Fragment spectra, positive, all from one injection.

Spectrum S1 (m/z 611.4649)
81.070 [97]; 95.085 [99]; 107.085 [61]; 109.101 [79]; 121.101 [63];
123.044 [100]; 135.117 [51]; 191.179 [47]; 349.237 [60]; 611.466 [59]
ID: Ion formula probably C39H63O5+. This ion alone may not settle the call. Confidence 0.86. Retention time: 9.8 min.
Annotated peaks: 81.070: C6H9+ | 95.085: C7H11+ | 107.085: C8H11+ | 109.101: C8H13+ | 123.044: C7H7O2+ | 135.117: C10H15+ | 191.179: C14H23+ | 349.237: C21H33O4+ | 611.466: precursor

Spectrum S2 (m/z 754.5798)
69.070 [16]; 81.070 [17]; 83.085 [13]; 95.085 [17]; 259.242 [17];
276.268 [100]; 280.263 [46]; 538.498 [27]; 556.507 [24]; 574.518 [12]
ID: C43H80NO9+; most likely C43H79NO9 as [M+H]+. No structure assigned. Confidence 0.91. Retention time: 10.0 min.
Annotated peaks: 69.070: C5H9+ | 81.070: C6H9+ | 83.085: C6H11+ | 95.085: C7H11+ | 259.242: C19H31+ | 276.268: C19H34N+ | 280.263: C18H34NO+ | 556.507: C37H66NO2+ (C6H14O7 lost) | 574.518: C37H68NO3+ (C6H12O6 lost)

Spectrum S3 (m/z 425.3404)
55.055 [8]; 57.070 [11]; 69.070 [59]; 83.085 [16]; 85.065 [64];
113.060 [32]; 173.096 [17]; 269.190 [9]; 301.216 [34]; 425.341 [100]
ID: C29H45O2+; most likely C29H44O2 as [M+H]+. No structure assigned. Confidence 0.81. Retention time: 9.9 min.
Annotated peaks: 55.055: C4H7+ | 57.070: C4H9+ | 69.070: C5H9+ | 83.085: C6H11+ | 85.065: C5H9O+ | 113.060: C6H9O2+ | 173.096: C12H13O+ | 269.190: C19H25O+ (C10H20O lost) | 301.216: C20H29O2+ (C9H16 lost) | 425.341: precursor

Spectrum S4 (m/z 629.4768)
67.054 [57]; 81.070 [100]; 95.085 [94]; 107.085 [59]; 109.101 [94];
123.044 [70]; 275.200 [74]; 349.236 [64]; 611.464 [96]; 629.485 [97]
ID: Not annotated. Retention time: 9.8 min.

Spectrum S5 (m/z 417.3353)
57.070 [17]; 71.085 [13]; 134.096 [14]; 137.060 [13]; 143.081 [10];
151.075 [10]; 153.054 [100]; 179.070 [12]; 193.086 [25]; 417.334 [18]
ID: Ion formula probably C27H45O3+. Confidence 0.59. Retention time: 9.9 min.
Annotated peaks: 57.070: C4H9+ | 71.085: C5H11+ | 137.060: C8H9O2+ | 151.075: C9H11O2+ | 153.054: C8H9O3+ | 179.070: C10H11O3+ | 193.086: C11H13O3+ | 417.334: precursor

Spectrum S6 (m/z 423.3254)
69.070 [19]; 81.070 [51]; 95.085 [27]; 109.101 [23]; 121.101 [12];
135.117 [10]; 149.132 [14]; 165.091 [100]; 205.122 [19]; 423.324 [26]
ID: The ion is C29H43O2+. Confidence 1.00. Retention time: 9.8 min.
Annotated peaks: 69.070: C5H9+ | 81.070: C6H9+ | 95.085: C7H11+ | 109.101: C8H13+ | 135.117: C10H15+ | 149.132: C11H17+ | 165.091: C10H13O2+ | 205.122: C13H17O2+ | 423.324: precursor
Structure candidates, most likely first: Vatiquinone, CC(C)=CCCC(C)=CCCC(C)=CCCC(C)(O)CCC1=C(C)C(=O)C(C)=C(C)C1=O as [M+H-H2O]+: 0.30 | CC(C)=CCCC(C)=CC=CC(C)=CCCC1(C)CCc2c(C)c(O)c(C)c(C)c2O1 as [M+H]+: 0.10 | something else: 0.60

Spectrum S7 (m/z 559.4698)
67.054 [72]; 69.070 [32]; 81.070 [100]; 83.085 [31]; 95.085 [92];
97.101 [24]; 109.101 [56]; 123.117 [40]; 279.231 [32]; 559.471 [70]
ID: Ion formula probably C36H63O4+. Confidence 0.82. Retention time: 10.0 min.
Annotated peaks: 67.054: C5H7+ | 69.070: C5H9+ | 81.070: C6H9+ | 83.085: C6H11+ | 95.085: C7H11+ | 97.101: C7H13+ | 109.101: C8H13+ | 123.117: C9H15+ | 279.231: C18H31O2+ | 559.471: precursor

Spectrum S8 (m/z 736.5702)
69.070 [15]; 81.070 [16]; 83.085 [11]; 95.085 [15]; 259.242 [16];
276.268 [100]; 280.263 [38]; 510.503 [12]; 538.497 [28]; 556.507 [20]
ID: C43H78NO8+; most likely C43H77NO8 as [M+H]+. No structure assigned. Confidence 0.94. Retention time: 10.0 min.
Annotated peaks: 69.070: C5H9+ | 81.070: C6H9+ | 83.085: C6H11+ | 95.085: C7H11+ | 259.242: C19H31+ | 276.268: C19H34N+ | 280.263: C18H34NO+ | 510.503: C36H64N+ | 538.497: C37H64NO+ (C6H14O7 lost) | 556.507: C37H66NO2+ (C6H12O6 lost)

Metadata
Sample origin: Alternaria
Instrument: Q Exactive
Sample: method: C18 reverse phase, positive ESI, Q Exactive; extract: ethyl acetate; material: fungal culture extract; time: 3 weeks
Study: Chemical and Genetic Fungal Diversity
